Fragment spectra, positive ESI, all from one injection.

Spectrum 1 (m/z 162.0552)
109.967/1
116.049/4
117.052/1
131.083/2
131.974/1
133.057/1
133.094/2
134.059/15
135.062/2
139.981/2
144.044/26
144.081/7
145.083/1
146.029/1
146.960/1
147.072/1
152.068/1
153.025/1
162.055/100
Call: Ion formula C9H8NO2+; adduct and structure open. May be an in-source fragment. (p = 1.00). Retention 2.1 min.
Peak assignments: 162.055 = C9H8NO2+ precursor | 144.044 = C9H6NO+ (loss of H2O) | 134.059 = C8H8NO+ (loss of CO) | 116.049 = C8H6N+ (loss of CH2O2)

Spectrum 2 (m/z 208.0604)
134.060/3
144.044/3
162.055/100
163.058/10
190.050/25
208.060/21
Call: Likely formula C10H9NO4 ([M+H]+, ion C10H10NO4+). (p = 0.98). Retention 2.1 min.
Peak assignments: 208.060 = C10H10NO4+ precursor | 190.050 = C10H8NO3+ (loss of H2O) | 162.055 = C9H8NO2+ (loss of CH2O2)
Chance of each structure for C10H9NO4 [M+H]+: 2-(6-hydroxy-2-oxo-1,3-dihydroindol-3-yl)acetic acid, O=C(O)CC1C(=O)Nc2cc(O)ccc21 0.08 | 2-(7-hydroxy-2-oxo-1,3-dihydroindol-3-yl)acetic acid, O=C(O)CC1C(=O)Nc2c(O)cccc21 0.07 | 2-(5-hydroxy-2-oxo-1,3-dihydroindol-3-yl)acetic acid, O=C(O)CC1C(=O)Nc2ccc(O)cc21 (in silico) 0.05 | none of these 0.80

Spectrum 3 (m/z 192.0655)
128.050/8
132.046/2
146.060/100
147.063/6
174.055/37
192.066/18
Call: Ion formula C10H10NO3+; adduct and structure open. Class: Indoles and derivatives. (p = 1.00). Retention 2.5 min.
Peak assignments: 192.066 = C10H10NO3+ precursor | 174.055 = C10H8NO2+ (loss of H2O) | 146.060 = C9H8NO+ (loss of CH2O2) | 128.050 = C9H6N+ (loss of CH2O2 + H2O)

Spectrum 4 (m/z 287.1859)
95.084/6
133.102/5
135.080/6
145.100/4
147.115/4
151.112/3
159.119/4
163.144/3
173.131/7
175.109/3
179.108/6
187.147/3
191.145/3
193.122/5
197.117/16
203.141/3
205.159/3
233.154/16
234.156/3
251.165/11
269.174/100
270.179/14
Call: Likely formula C15H26O5 ([M+H]+, ion C15H27O5+). (p = 0.91). Retention 2.7 min.
Peak assignments: 269.174 = C15H25O4+ (loss of H2O) | 233.154 = C15H21O2+ (loss of 3 H2O) | 197.117 = C11H17O3+ (loss of C4H10O2) | 193.122 = C12H17O2+ (loss of C3H10O3) | 173.131 = C13H17+ | 145.100 = C11H13+ | 135.080 = C9H11O+ | 133.102 = C10H13+

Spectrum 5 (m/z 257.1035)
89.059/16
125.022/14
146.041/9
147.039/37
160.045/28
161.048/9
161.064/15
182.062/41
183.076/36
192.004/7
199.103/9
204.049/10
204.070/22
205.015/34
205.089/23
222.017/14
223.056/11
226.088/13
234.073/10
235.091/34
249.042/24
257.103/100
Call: No annotation. Retention 2.7 min.

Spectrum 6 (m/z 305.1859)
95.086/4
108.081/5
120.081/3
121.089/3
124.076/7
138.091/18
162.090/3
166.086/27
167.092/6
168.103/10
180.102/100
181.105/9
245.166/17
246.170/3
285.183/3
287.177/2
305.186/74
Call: Ion formula C17H25N2O3+; adduct and structure open. (p = 0.98). Retention 3.3 min.
Peak assignments: 305.186 = C17H25N2O3+ precursor | 180.102 = C10H14NO2+ | 168.103 = C9H14NO2+ | 166.086 = C9H12NO2+ | 138.091 = C8H12NO+ | 124.076 = C7H10NO+ | 108.081 = C7H10N+

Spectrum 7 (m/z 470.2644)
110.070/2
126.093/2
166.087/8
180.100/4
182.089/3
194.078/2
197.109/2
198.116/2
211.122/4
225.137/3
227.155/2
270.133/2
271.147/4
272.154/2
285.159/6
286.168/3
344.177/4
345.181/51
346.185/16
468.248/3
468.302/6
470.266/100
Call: Ion formula C26H36N3O5+; adduct and structure open. May be an in-source fragment. (p = 0.91). Retention 3.6 min.
Peak assignments: 470.266 = C26H36N3O5+ precursor | 345.181 = C19H25N2O4+ | 285.159 = C17H21N2O2+ | 270.133 = C13H20NO5+ | 225.137 = C15H17N2+ | 211.122 = C14H15N2+ | 166.087 = C9H12NO2+

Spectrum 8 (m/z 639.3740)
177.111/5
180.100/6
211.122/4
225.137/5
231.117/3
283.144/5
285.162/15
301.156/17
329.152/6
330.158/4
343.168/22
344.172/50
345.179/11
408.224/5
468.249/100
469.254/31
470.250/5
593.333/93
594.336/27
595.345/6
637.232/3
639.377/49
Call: Likely formula C35H50N4O7 ([M+H]+, ion C35H51N4O7+). Class: Tetrapyrroles and derivatives. (p = 0.91). Retention 3.9 min.
Peak assignments: 639.377 = C35H51N4O7+ precursor | 593.333 = C33H45N4O6+ (loss of C2H6O) | 468.249 = C26H34N3O5+ | 345.179 = C16H27NO7+• | 344.172 = C19H24N2O4+• | 343.168 = C24H23O2+ | 329.152 = C23H21O2+ | 301.156 = C20H19N3+• | 283.144 = C17H19N2O2+ | 225.137 = C15H17N2+

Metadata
Species: Homo sapiens
Instrument: maXis
Study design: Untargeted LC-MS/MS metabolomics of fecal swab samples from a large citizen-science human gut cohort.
Clinical group: unhealthy (not otherwise specified)
Material: feces
Extract: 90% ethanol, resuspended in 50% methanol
Title: AmericanGut3K dataset
Accession: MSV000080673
